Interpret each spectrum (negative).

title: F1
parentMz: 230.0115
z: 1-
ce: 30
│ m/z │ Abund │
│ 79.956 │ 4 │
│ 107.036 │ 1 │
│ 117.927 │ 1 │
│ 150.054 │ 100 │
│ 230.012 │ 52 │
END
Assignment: C8H9NO5S, seen as [M-H]-; assigned to Paracetamol sulfate, CC(=O)Nc1ccc(OS(=O)(=O)O)cc1. Estimated probability 0.96. tR 1.8 min.
Candidates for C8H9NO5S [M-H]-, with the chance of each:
Paracetamol sulfate, CC(=O)Nc1ccc(OS(=O)(=O)O)cc1: 96%
none of these: 4%
Peak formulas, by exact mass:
150.054 C8H8NO2- (piece *Oc1ccc(NC(C)=O)cc1)
230.012 precursor

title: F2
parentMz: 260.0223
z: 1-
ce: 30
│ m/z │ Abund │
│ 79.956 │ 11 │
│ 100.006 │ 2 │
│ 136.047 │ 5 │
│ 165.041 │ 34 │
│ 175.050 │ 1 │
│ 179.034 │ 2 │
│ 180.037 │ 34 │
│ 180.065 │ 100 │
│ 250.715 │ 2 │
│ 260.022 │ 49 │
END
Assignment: Ion C9H10NO6S-, likely [M-H]- of C9H11NO6S; structure open. Estimated probability 0.97. tR 1.8 min.
Candidates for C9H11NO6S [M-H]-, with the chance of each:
(4-acetamido-2-methoxyphenyl) hydrogen sulfate, COc1cc(NC(C)=O)ccc1OS(=O)(=O)O: 33%
none of these: 67%
Peak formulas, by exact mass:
165.041 C8H7NO3-•
180.065 C9H10NO3- loss of SO3
260.022 precursor

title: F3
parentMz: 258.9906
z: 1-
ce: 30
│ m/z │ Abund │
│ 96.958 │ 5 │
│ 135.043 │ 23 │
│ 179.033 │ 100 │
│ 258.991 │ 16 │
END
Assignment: Ion C9H7O7S-, likely [M-H]- of C9H8O7S; structure open. Estimated probability 1.00. tR 1.8 min.
Peak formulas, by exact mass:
96.958 HO4S-
135.043 C8H7O2-
179.033 C9H7O4- loss of SO3
258.991 precursor

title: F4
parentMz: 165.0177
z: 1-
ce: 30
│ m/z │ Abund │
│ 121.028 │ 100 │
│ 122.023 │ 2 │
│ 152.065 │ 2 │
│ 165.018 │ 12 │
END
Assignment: Ion C8H5O4-, likely [M-H]- of C8H6O4; structure open. Estimated probability 0.97. tR 1.8 min.
Peak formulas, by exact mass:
121.028 C7H5O2- loss of CO2
165.018 precursor

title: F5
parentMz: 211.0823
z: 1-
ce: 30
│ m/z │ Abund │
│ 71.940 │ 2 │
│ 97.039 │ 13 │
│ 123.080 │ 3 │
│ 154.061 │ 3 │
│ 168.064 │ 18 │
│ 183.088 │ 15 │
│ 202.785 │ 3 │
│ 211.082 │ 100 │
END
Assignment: Ion C8H11N4O3-, likely [M-H]- of C8H12N4O3; structure open. Estimated probability 0.99. tR 1.8 min.
Candidates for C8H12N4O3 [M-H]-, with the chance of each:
CN(C=O)c1c(N)n(C)c(=O)n(C)c1=O: 30%
8-hydroxy-1,3,7-trimethyl-8,9-dihydropurine-2,6-dione, CN1c2c(n(C)c(=O)n(C)c2=O)NC1O: 4%
none of these: 66%
Peak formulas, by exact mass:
97.039 C4H5N2O-
154.061 C6H8N3O2- loss of C2H3NO
168.064 C6H8N4O2-•
211.082 precursor

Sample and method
Organism or sample type: Homo sapiens
Instrument: Thermo Q Exactive Plus Orbitrap
Study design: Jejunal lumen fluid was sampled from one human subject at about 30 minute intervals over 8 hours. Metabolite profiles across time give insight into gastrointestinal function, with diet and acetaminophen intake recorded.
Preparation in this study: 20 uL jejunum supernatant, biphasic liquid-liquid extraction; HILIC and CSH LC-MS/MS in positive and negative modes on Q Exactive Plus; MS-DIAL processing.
Time: time point 15
Method: HILIC, negative mode
Material: jejunum lumen supernatant
Sample: factor: Time point 15
Project: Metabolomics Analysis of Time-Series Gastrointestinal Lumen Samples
